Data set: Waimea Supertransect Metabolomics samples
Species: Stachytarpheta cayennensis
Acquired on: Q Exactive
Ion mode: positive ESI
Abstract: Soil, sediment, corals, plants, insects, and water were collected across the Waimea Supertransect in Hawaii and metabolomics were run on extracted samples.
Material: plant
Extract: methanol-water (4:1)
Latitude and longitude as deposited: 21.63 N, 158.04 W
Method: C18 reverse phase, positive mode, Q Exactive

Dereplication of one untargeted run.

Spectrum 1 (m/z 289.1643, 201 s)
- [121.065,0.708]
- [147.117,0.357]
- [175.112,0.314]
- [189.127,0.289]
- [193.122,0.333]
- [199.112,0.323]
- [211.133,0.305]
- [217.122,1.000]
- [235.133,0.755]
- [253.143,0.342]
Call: Ion C14H25O6+, likely [M+H]+ of C14H24O6; structure open. (p = 0.99).
Annotated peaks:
121.065 = C8H9O+
147.117 = C11H15+
175.112 = C12H15O+
189.127 = C13H17O+
193.122 = C12H17O2+
199.112 = C14H15O+
211.133 = C12H19O3+
217.122 = C14H17O2+
235.133 = C14H19O3+
253.143 = C14H21O4+
Chance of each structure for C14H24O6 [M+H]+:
3,10-dihydroxy-4,9-dimethyldodec-6-enedioic acid, CC(CC=CCC(C)C(O)CC(=O)O)C(O)CC(=O)O: 30%
other: 70%

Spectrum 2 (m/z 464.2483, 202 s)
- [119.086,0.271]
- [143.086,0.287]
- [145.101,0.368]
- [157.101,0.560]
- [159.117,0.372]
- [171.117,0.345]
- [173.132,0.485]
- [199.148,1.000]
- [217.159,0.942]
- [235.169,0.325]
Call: Ion C21H38NO10+, likely [M+NH4]+ of C21H34O10; structure open. (p = 0.92).
Annotated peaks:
119.086 = C9H11+
143.086 = C11H11+
145.101 = C11H13+
157.101 = C12H13+
159.117 = C12H15+
171.117 = C13H15+
173.132 = C13H17+
199.148 = C15H19+
217.159 = C15H21O+
235.169 = C15H23O2+

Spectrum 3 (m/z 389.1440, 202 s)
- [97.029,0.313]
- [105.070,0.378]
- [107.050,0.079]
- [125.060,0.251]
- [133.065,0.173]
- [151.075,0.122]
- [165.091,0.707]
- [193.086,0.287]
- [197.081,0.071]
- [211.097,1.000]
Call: Ion C17H25O10+, likely [M+H]+ of C17H24O10; structure open. (p = 0.86).
Annotated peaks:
97.029 = C5H5O2+
105.070 = C8H9+
107.050 = C7H7O+
125.060 = C7H9O2+
133.065 = C9H9O+
151.075 = C9H11O2+
165.091 = C10H13O2+
193.086 = C11H13O3+
197.081 = C10H13O4+
211.097 = C11H15O4+

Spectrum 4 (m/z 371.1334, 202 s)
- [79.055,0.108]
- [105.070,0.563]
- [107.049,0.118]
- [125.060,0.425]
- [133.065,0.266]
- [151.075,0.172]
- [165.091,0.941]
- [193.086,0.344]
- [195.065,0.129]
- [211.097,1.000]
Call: Ion formula C17H23O9+; adduct and structure open. (p = 1.00).
Annotated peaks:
79.055 = C6H7+
105.070 = C8H9+
107.049 = C7H7O+
125.060 = C7H9O2+
133.065 = C9H9O+
151.075 = C9H11O2+
165.091 = C10H13O2+
193.086 = C11H13O3+
195.065 = C10H11O4+
211.097 = C11H15O4+
Chance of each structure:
Verbenalin, COC(=O)C1=COC(OC2OC(CO)C(O)C(O)C2O)C2C(C)CC(=O)C12 as [M+H-H2O]+: 17%
COC(=O)C1=COC(OC2OC3COC(C3O)C2O)C2C(C)C(=O)CC12 as [M+H]+: 4%
other: 79%

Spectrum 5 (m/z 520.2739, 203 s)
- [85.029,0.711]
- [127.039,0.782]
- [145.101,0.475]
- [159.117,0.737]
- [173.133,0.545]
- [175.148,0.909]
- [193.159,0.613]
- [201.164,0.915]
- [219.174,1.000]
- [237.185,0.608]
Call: Ion C24H42NO11+, likely [M+NH4]+ of C24H38O11; structure open. (p = 0.97).
Annotated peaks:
85.029 = C4H5O2+
127.039 = C6H7O3+
145.101 = C11H13+
159.117 = C12H15+
173.133 = C13H17+
175.148 = C13H19+
193.159 = C13H21O+
201.164 = C15H21+
219.174 = C15H23O+
237.185 = C15H25O2+

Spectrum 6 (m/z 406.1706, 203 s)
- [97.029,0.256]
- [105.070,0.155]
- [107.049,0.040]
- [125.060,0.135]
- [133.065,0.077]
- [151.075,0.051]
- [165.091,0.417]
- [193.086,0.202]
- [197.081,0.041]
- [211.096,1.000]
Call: Ion C17H28NO10+, likely [M+NH4]+ of C17H24O10; structure open. Likely class: Prenol lipids. (p = 0.98).
Annotated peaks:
97.029 = C5H5O2+
105.070 = C8H9+
125.060 = C7H9O2+
133.065 = C9H9O+
151.075 = C9H11O2+
165.091 = C10H13O2+
193.086 = C11H13O3+
197.081 = C10H13O4+
211.096 = C11H15O4+

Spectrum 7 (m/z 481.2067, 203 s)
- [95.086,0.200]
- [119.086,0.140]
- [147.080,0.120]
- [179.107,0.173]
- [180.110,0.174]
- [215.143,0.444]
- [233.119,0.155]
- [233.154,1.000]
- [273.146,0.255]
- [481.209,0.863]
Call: Ion formula C24H33O10+; adduct and structure open. (p = 0.99).
Annotated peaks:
95.086 = C7H11+
119.086 = C9H11+
147.080 = C10H11O+
179.107 = C11H15O2+
215.143 = C15H19O+
233.119 = C14H17O3+
233.154 = C15H21O2+
481.209 = precursor

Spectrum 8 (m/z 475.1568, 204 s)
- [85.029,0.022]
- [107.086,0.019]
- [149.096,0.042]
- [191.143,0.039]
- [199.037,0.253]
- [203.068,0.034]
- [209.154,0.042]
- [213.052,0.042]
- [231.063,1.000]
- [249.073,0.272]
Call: Ion formula C22H28NaO10+; adduct and structure open. (p = 0.98).
Annotated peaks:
149.096 = C10H13O+
199.037 = C10H8NaO3+
209.154 = C13H21O2+
213.052 = C11H10NaO3+
231.063 = C11H12NaO4+
249.073 = C11H14NaO5+
Chance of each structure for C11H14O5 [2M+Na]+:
Genipin, COC(=O)C1=COC(O)C2C(CO)=CCC12: 30%
other: 70%

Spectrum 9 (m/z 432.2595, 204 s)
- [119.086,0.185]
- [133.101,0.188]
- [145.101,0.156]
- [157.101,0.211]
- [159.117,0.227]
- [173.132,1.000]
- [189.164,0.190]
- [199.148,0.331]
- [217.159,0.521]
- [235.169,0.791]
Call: Ion C21H38NO8+, likely [M+NH4]+ of C21H34O8; structure open. Likely class: Prenol lipids. (p = 0.99).
Annotated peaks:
119.086 = C9H11+
133.101 = C10H13+
145.101 = C11H13+
157.101 = C12H13+
159.117 = C12H15+
173.132 = C13H17+
189.164 = C14H21+
199.148 = C15H19+
217.159 = C15H21O+
235.169 = C15H23O2+

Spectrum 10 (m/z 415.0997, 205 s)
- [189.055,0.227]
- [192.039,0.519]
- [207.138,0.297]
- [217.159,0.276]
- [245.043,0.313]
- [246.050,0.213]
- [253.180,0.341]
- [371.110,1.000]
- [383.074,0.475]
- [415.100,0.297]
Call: Ion C19H20NaO9+, likely [M+Na]+ of C19H20O9; structure open. (p = 0.92).
Annotated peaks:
189.055 = C11H9O3+
192.039 = C8H9NaO4+•
245.043 = C11H10NaO5+
246.050 = C11H11NaO5+•
371.110 = C18H20NaO7+
383.074 = C18H16NaO8+
415.100 = precursor

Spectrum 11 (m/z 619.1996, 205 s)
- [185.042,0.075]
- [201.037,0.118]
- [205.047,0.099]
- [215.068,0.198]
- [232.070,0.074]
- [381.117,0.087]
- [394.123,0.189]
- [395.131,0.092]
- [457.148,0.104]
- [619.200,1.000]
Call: Ion C28H36NaO14+, likely [M+Na]+ of C28H36O14; structure open. (p = 0.96).
Annotated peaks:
185.042 = C6H10NaO5+
201.037 = C6H10NaO6+
205.047 = C9H10NaO4+
215.068 = C11H12NaO3+
232.070 = C11H13NaO4+•
381.117 = C16H22NaO9+
394.123 = C17H23NaO9+•
395.131 = C17H24NaO9+
457.148 = C22H26NaO9+
619.200 = precursor

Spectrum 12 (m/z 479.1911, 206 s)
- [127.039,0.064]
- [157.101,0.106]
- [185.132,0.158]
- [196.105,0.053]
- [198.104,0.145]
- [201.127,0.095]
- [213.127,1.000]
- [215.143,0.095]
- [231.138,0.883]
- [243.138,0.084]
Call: Ion formula C24H31O10+; adduct and structure open. (p = 0.91).
Annotated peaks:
127.039 = C6H7O3+
157.101 = C12H13+
185.132 = C14H17+
198.104 = C14H14O+•
201.127 = C14H17O+
213.127 = C15H17O+
215.143 = C15H19O+
231.138 = C15H19O2+
243.138 = C16H19O2+

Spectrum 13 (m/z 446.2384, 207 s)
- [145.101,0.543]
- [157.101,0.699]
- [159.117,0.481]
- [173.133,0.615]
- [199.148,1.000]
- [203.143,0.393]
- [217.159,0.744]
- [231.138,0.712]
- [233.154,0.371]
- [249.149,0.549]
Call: Ion C21H36NO9+, likely [M+NH4]+ of C21H32O9; structure open. (p = 0.94).
Annotated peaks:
145.101 = C11H13+
157.101 = C12H13+
159.117 = C12H15+
173.133 = C13H17+
199.148 = C15H19+
203.143 = C14H19O+
217.159 = C15H21O+
231.138 = C15H19O2+
233.154 = C15H21O2+
249.149 = C15H21O3+

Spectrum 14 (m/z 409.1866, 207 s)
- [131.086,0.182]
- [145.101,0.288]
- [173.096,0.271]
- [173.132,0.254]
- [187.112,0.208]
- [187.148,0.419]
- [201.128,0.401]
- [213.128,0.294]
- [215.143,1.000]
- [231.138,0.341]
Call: Ion formula C21H29O8+; adduct and structure open. (p = 0.96).
Annotated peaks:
131.086 = C10H11+
145.101 = C11H13+
173.096 = C12H13O+
173.132 = C13H17+
187.112 = C13H15O+
187.148 = C14H19+
201.128 = C14H17O+
213.128 = C15H17O+
215.143 = C15H19O+
231.138 = C15H19O2+

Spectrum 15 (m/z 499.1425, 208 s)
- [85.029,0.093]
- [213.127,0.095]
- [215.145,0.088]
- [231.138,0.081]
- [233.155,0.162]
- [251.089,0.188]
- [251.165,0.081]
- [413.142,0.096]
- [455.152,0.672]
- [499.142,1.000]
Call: Ion C20H28NaO13+, likely [M+Na]+ of C20H28O13; structure open. (p = 0.97).
Annotated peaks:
85.029 = C4H5O2+
213.127 = C15H17O+
231.138 = C15H19O2+
233.155 = C15H21O2+
251.089 = C11H16NaO5+
251.165 = C15H23O3+
413.142 = C17H26NaO10+
455.152 = C19H28NaO11+
499.142 = precursor

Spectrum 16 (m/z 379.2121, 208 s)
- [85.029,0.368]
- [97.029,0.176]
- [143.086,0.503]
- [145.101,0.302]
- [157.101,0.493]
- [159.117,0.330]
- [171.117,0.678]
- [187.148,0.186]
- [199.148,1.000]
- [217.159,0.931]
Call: Ion formula C21H31O6+; adduct and structure open. (p = 1.00).
Annotated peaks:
85.029 = C4H5O2+
97.029 = C5H5O2+
143.086 = C11H11+
145.101 = C11H13+
157.101 = C12H13+
159.117 = C12H15+
171.117 = C13H15+
187.148 = C14H19+
199.148 = C15H19+
217.159 = C15H21O+

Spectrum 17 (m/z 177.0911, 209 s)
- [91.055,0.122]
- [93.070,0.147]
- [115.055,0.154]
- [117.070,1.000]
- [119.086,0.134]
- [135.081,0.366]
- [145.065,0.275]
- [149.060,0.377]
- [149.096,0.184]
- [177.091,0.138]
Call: Ion formula C11H13O2+; adduct and structure open. (p = 1.00).
Annotated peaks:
91.055 = C7H7+
93.070 = C7H9+
115.055 = C9H7+
117.070 = C9H9+
119.086 = C9H11+
135.081 = C9H11O+
145.065 = C10H9O+
149.060 = C9H9O2+
149.096 = C10H13O+
177.091 = precursor

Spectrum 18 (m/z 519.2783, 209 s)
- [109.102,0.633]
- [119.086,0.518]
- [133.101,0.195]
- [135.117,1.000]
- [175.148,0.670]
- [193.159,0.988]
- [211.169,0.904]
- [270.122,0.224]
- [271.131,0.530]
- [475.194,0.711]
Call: Ion formula C25H43O11+; adduct and structure open. Likely class: Fatty Acyls. (p = 0.94).
Annotated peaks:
109.102 = C8H13+
119.086 = C9H11+
133.101 = C10H13+
135.117 = C10H15+
175.148 = C13H19+
193.159 = C13H21O+
211.169 = C13H23O2+

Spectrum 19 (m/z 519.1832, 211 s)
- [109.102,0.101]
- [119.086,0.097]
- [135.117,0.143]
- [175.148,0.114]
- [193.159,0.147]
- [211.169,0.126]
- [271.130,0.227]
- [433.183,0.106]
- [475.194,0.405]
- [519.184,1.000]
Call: Ion C24H32NaO11+, likely [M+Na]+ of C24H32O11; structure open. (p = 0.95).
Annotated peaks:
109.102 = C8H13+
119.086 = C9H11+
135.117 = C10H15+
175.148 = C13H19+
193.159 = C13H21O+
211.169 = C13H23O2+
271.130 = C15H20NaO3+
433.183 = C21H30NaO8+
475.194 = C23H32NaO9+
519.184 = precursor

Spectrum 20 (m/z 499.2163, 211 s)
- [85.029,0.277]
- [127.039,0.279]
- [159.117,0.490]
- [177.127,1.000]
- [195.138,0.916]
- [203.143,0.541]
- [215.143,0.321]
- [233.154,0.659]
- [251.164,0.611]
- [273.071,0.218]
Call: Ion formula C24H35O11+; adduct and structure open. (p = 0.96).
Annotated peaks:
85.029 = C4H5O2+
127.039 = C6H7O3+
159.117 = C12H15+
177.127 = C12H17O+
195.138 = C12H19O2+
203.143 = C14H19O+
215.143 = C15H19O+
233.154 = C15H21O2+
251.164 = C15H23O3+
